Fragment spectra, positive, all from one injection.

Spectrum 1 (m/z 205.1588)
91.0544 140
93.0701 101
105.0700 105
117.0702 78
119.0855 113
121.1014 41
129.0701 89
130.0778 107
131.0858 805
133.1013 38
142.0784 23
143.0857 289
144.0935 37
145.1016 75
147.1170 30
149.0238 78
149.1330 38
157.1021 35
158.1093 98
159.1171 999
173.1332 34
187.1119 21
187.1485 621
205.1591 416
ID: Composition C14H21O+; not identified further. Confidence 1.00. Eluted at 17.7 min.
Fragment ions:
m/z 91.0544 C7H7+ loss of C7H14O
m/z 93.0701 C7H9+ loss of C7H12O
m/z 105.0700 C8H9+ loss of C6H12O
m/z 117.0702 C9H9+ loss of C5H12O
m/z 119.0855 C9H11+ loss of C5H10O
m/z 121.1014 C9H13+ loss of C5H8O
m/z 130.0778 C10H10+•
m/z 131.0858 C10H11+ loss of C4H10O
m/z 143.0857 C11H11+ loss of C3H10O
m/z 145.1016 C11H13+ loss of C3H8O
m/z 159.1171 C12H15+ loss of C2H6O
m/z 187.1485 C14H19+ loss of H2O
m/z 205.1591 C14H21O+ precursor

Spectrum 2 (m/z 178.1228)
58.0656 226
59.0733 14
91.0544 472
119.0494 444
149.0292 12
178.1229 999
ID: Composition C11H16NO+; not identified further. Confidence 1.00. Eluted at 17.8 min.
Fragment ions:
m/z 58.0656 C3H8N+ loss of C8H8O
m/z 91.0544 C7H7+ loss of C4H9NO
m/z 119.0494 C8H7O+ loss of C3H9N
m/z 178.1229 C11H16NO+ precursor
Structure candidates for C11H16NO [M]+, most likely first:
(3-formylphenyl)methyl-trimethylazanium, C[N+](C)(C)Cc1cccc(C=O)c1 (34%)
(2-formylphenyl)methyl-trimethylazanium, C[N+](C)(C)Cc1ccccc1C=O (27%)
trimethyl(phenacyl)azanium, C[N+](C)(C)CC(=O)c1ccccc1 (16%)
(4-formylphenyl)methyl-trimethylazanium, C[N+](C)(C)Cc1ccc(C=O)cc1 (4%)
something else (19%)

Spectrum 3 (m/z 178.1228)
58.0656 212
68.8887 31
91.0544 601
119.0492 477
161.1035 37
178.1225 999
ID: Likely formula C11H15NO ([M+H]+, ion C11H16NO+). Confidence 0.95. Eluted at 17.9 min.
Fragment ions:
m/z 58.0656 C3H8N+ loss of C8H8O
m/z 91.0544 C7H7+ loss of C4H9NO
m/z 119.0492 C8H7O+ loss of C3H9N
m/z 178.1225 C11H16NO+ precursor

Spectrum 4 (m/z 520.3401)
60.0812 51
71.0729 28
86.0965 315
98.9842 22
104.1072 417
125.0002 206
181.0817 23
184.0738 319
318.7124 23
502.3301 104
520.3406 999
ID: Lipid: LPC 18:2 (C26H50NO7P, [M+H]+). Double-bond position and branching are not determined. Eluted at 18.0 min.
Fragment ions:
m/z 60.0812 C3H10N+
m/z 86.0965 C5H12N+
m/z 98.9842 H4O4P+
m/z 104.1072 C5H14NO+
m/z 125.0002 C2H6O4P+
m/z 184.0738 C5H15NO4P+
m/z 502.3301 C26H49NO6P+ loss of H2O
m/z 520.3406 C26H51NO7P+ precursor

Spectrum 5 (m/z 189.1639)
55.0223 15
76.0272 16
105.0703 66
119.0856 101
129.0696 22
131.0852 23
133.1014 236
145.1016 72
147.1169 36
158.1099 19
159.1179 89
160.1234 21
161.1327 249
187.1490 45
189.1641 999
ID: Composition C14H21+; not identified further. Confidence 1.00. Eluted at 18.0 min.
Fragment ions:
m/z 105.0703 C8H9+ loss of C6H12
m/z 119.0856 C9H11+ loss of C5H10
m/z 131.0852 C10H11+ loss of C4H10
m/z 133.1014 C10H13+ loss of C4H8
m/z 145.1016 C11H13+ loss of C3H8
m/z 147.1169 C11H15+ loss of C3H6
m/z 159.1179 C12H15+ loss of C2H6
m/z 161.1327 C12H17+ loss of C2H4
m/z 189.1641 C14H21+ precursor
Structure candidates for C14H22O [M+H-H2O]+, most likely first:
2,6-Di-tert-butylphenol, CC(C)(C)c1cccc(C(C)(C)C)c1O (37%)
something else (63%)

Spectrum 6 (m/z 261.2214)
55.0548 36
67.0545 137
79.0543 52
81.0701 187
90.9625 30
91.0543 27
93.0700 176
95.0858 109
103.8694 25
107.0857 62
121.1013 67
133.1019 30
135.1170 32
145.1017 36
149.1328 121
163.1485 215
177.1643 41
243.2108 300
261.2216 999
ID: Composition C18H29O+; not identified further. Confidence 1.00. Eluted at 18.0 min.
Fragment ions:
m/z 55.0548 C4H7+
m/z 67.0545 C5H7+ loss of C13H22O
m/z 79.0543 C6H7+ loss of C12H22O
m/z 81.0701 C6H9+ loss of C12H20O
m/z 91.0543 C7H7+ loss of C11H22O
m/z 93.0700 C7H9+ loss of C11H20O
m/z 95.0858 C7H11+ loss of C11H18O
m/z 107.0857 C8H11+ loss of C10H18O
m/z 121.1013 C9H13+ loss of C9H16O
m/z 133.1019 C10H13+ loss of C8H16O
m/z 135.1170 C10H15+ loss of C8H14O
m/z 145.1017 C11H13+ loss of C7H16O
m/z 149.1328 C11H17+ loss of C7H12O
m/z 163.1485 C12H19+ loss of C6H10O
m/z 177.1643 C13H21+ loss of C5H8O
m/z 243.2108 C18H27+ loss of H2O
m/z 261.2216 C18H29O+ precursor

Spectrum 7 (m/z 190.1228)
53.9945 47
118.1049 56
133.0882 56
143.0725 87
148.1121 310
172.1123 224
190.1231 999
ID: Composition C12H16NO+; not identified further. Confidence 0.99. Eluted at 18.0 min.
Fragment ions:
m/z 143.0725 C10H9N+•
m/z 148.1121 C10H14N+ loss of C2H2O
m/z 172.1123 C12H14N+ loss of H2O
m/z 190.1231 C12H16NO+ precursor

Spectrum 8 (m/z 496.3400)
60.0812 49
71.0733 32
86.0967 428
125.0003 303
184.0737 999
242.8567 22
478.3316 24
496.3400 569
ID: Composition C24H51NO7P+; not identified further. Class: Glycerophospholipids. Confidence 1.00. Eluted at 18.0 min.
Fragment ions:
m/z 60.0812 C3H10N+
m/z 86.0967 C5H12N+
m/z 125.0003 C2H6O4P+
m/z 184.0737 C5H15NO4P+
m/z 496.3400 C24H51NO7P+ precursor

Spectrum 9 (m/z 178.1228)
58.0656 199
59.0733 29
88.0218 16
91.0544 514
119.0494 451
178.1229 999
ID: Composition C11H16NO+; not identified further. Confidence 1.00. Eluted at 18.1 min.
Fragment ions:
m/z 58.0656 C3H8N+ loss of C8H8O
m/z 91.0544 C7H7+ loss of C4H9NO
m/z 119.0494 C8H7O+ loss of C3H9N
m/z 178.1229 C11H16NO+ precursor
Structure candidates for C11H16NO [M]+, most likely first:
(3-formylphenyl)methyl-trimethylazanium, C[N+](C)(C)Cc1cccc(C=O)c1 (34%)
(2-formylphenyl)methyl-trimethylazanium, C[N+](C)(C)Cc1ccccc1C=O (27%)
trimethyl(phenacyl)azanium, C[N+](C)(C)CC(=O)c1ccccc1 (16%)
(4-formylphenyl)methyl-trimethylazanium, C[N+](C)(C)Cc1ccc(C=O)cc1 (4%)
something else (19%)

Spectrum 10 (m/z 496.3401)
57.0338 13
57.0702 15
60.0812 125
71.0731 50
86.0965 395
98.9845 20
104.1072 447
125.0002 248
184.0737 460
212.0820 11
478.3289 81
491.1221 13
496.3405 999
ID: [M+H]+ of LPC 16:0, C24H50NO7P (rule-based lipid annotation). Branching and the place of the chain on the backbone are not determined. Eluted at 18.2 min.
Fragment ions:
m/z 60.0812 C3H10N+
m/z 86.0965 C5H12N+
m/z 98.9845 H4O4P+
m/z 104.1072 C5H14NO+
m/z 125.0002 C2H6O4P+
m/z 184.0737 C5H15NO4P+
m/z 478.3289 C24H49NO6P+ loss of H2O
m/z 496.3405 C24H51NO7P+ precursor

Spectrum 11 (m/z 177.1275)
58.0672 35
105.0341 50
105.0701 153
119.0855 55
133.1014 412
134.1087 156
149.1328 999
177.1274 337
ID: Composition C12H17O+; not identified further. Confidence 1.00. Eluted at 18.2 min.
Fragment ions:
m/z 105.0341 C7H5O+ loss of C5H12
m/z 105.0701 C8H9+ loss of C4H8O
m/z 119.0855 C9H11+ loss of C3H6O
m/z 133.1014 C10H13+ loss of C2H4O
m/z 134.1087 C10H14+•
m/z 149.1328 C11H17+ loss of CO
m/z 177.1274 C12H17O+ precursor

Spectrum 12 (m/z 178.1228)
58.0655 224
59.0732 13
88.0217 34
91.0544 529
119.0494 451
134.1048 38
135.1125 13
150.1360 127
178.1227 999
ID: Composition C11H16NO+; not identified further. Confidence 1.00. Eluted at 18.2 min.
Fragment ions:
m/z 58.0655 C3H8N+ loss of C8H8O
m/z 91.0544 C7H7+ loss of C4H9NO
m/z 119.0494 C8H7O+ loss of C3H9N
m/z 178.1227 C11H16NO+ precursor
Structure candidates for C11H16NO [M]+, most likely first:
(3-formylphenyl)methyl-trimethylazanium, C[N+](C)(C)Cc1cccc(C=O)c1 (34%)
(2-formylphenyl)methyl-trimethylazanium, C[N+](C)(C)Cc1ccccc1C=O (27%)
trimethyl(phenacyl)azanium, C[N+](C)(C)CC(=O)c1ccccc1 (16%)
(4-formylphenyl)methyl-trimethylazanium, C[N+](C)(C)Cc1ccc(C=O)cc1 (4%)
something else (19%)

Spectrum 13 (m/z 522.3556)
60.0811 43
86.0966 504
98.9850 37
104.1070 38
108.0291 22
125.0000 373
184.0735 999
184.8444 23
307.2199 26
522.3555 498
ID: Level 3: LPC 18:1 | C26H52NO7P | [M+H]+. Eluted at 18.3 min.
Fragment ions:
m/z 60.0811 C3H10N+
m/z 86.0966 C5H12N+
m/z 125.0000 C2H6O4P+
m/z 184.0735 C5H15NO4P+
m/z 522.3555 C26H53NO7P+ precursor

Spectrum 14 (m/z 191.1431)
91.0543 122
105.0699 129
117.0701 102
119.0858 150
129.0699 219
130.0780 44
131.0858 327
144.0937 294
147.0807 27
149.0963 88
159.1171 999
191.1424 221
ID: Composition C13H19O+; not identified further. Class: Benzene and substituted derivatives. Confidence 1.00. Eluted at 18.3 min.
Fragment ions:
m/z 91.0543 C7H7+ loss of C6H12O
m/z 105.0699 C8H9+ loss of C5H10O
m/z 117.0701 C9H9+ loss of C4H10O
m/z 119.0858 C9H11+ loss of C4H8O
m/z 129.0699 C10H9+ loss of C3H10O
m/z 131.0858 C10H11+ loss of C3H8O
m/z 144.0937 C11H12+•
m/z 149.0963 C10H13O+ loss of C3H6
m/z 159.1171 C12H15+ loss of CH4O
m/z 191.1424 C13H19O+ precursor

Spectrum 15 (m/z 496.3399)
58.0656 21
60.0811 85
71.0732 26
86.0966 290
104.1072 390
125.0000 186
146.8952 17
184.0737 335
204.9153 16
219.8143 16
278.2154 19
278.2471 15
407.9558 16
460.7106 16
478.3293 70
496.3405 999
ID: lysophosphatidylcholine; LPC 16:0; C24H50NO7P; [M+H]+. Branching and the place of the chain on the backbone are not determined. Eluted at 18.3 min.
Fragment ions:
m/z 58.0656 C3H8N+
m/z 60.0811 C3H10N+
m/z 86.0966 C5H12N+
m/z 104.1072 C5H14NO+
m/z 125.0000 C2H6O4P+
m/z 184.0737 C5H15NO4P+
m/z 478.3293 C24H49NO6P+ loss of H2O
m/z 496.3405 C24H51NO7P+ precursor

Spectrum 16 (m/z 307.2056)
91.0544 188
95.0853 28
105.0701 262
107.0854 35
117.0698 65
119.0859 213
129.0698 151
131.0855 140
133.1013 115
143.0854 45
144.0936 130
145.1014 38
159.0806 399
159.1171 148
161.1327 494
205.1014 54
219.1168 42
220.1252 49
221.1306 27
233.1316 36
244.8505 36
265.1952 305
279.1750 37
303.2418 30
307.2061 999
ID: Composition C22H27O+; not identified further. Confidence 0.98. Eluted at 18.3 min.
Fragment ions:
m/z 91.0544 C7H7+
m/z 95.0853 C7H11+
m/z 105.0701 C8H9+
m/z 107.0854 C8H11+
m/z 117.0698 C9H9+ loss of C13H18O
m/z 119.0859 C9H11+ loss of C13H16O
m/z 129.0698 C10H9+ loss of C12H18O
m/z 131.0855 C10H11+ loss of C12H16O
m/z 133.1013 C10H13+ loss of C12H14O
m/z 143.0854 C11H11+ loss of C11H16O
m/z 144.0936 C11H12+•
m/z 145.1014 C11H13+ loss of C11H14O
m/z 159.0806 C11H11O+ loss of C11H16
m/z 159.1171 C12H15+ loss of C10H12O
m/z 161.1327 C12H17+ loss of C10H10O
m/z 205.1014 C16H13+ loss of C6H14O
m/z 219.1168 C17H15+ loss of C5H12O
m/z 265.1952 C20H25+ loss of C2H2O
m/z 279.1750 C20H23O+ loss of C2H4
m/z 307.2061 C22H27O+ precursor

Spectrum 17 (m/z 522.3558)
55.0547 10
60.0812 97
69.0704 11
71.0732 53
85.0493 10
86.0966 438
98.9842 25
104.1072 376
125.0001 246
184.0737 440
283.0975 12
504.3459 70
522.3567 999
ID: Fragments are those of a lysophosphatidylcholine. Mass fits LPC 18:1, C26H52NO7P, as [M+H]+. Eluted at 18.4 min.
Fragment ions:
m/z 60.0812 C3H10N+
m/z 86.0966 C5H12N+
m/z 98.9842 H4O4P+
m/z 104.1072 C5H14NO+
m/z 125.0001 C2H6O4P+
m/z 184.0737 C5H15NO4P+
m/z 504.3459 C26H51NO6P+ loss of H2O
m/z 522.3567 C26H53NO7P+ precursor

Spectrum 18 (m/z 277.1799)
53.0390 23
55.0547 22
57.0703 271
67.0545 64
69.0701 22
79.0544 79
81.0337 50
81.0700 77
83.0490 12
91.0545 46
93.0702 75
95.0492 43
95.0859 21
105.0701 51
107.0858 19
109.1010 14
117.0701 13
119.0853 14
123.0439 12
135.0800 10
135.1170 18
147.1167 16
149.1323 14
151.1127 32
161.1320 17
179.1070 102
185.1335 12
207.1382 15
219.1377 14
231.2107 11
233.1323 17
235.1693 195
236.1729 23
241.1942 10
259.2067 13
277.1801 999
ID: Composition C17H25O3+; not identified further. Confidence 1.00. Eluted at 18.4 min.
Fragment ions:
m/z 53.0390 C4H5+
m/z 55.0547 C4H7+
m/z 57.0703 C4H9+
m/z 67.0545 C5H7+
m/z 69.0701 C5H9+
m/z 79.0544 C6H7+ loss of C11H18O3
m/z 81.0337 C5H5O+ loss of C12H20O2
m/z 81.0700 C6H9+ loss of C11H16O3
m/z 83.0490 C5H7O+ loss of C12H18O2
m/z 91.0545 C7H7+ loss of C10H18O3
m/z 93.0702 C7H9+ loss of C10H16O3
m/z 95.0492 C6H7O+ loss of C11H18O2
m/z 95.0859 C7H11+ loss of C10H14O3
m/z 105.0701 C8H9+ loss of C9H16O3
m/z 107.0858 C8H11+ loss of C9H14O3
m/z 109.1010 C8H13+ loss of C9H12O3
m/z 117.0701 C9H9+ loss of C8H16O3
m/z 119.0853 C9H11+ loss of C8H14O3
m/z 123.0439 C7H7O2+ loss of C10H18O
m/z 135.1170 C10H15+ loss of C7H10O3
m/z 147.1167 C11H15+ loss of C6H10O3
m/z 149.1323 C11H17+ loss of C6H8O3
m/z 151.1127 C10H15O+ loss of C7H10O2
m/z 161.1320 C12H17+ loss of C5H8O3
m/z 179.1070 C11H15O2+ loss of C6H10O
m/z 185.1335 C14H17+ loss of C3H8O3
m/z 207.1382 C13H19O2+ loss of C4H6O
m/z 219.1377 C14H19O2+ loss of C3H6O
m/z 235.1693 C15H23O2+ loss of C2H2O
m/z 277.1801 C17H25O3+ precursor

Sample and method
Species: Camellia sinensis
Mass spectrometer: Thermo Q-Exactive Focus
Preparation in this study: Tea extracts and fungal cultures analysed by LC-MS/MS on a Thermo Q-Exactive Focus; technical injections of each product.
This injection: material: dark tea leaves; time: 3 years storage; factory: Guangxi Zhuang Autonomous Region Wu Zhou Tea Factory; treatment: Liubao tea
Project: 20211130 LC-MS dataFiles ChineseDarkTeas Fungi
Tags: Chinese dark teas, fungi
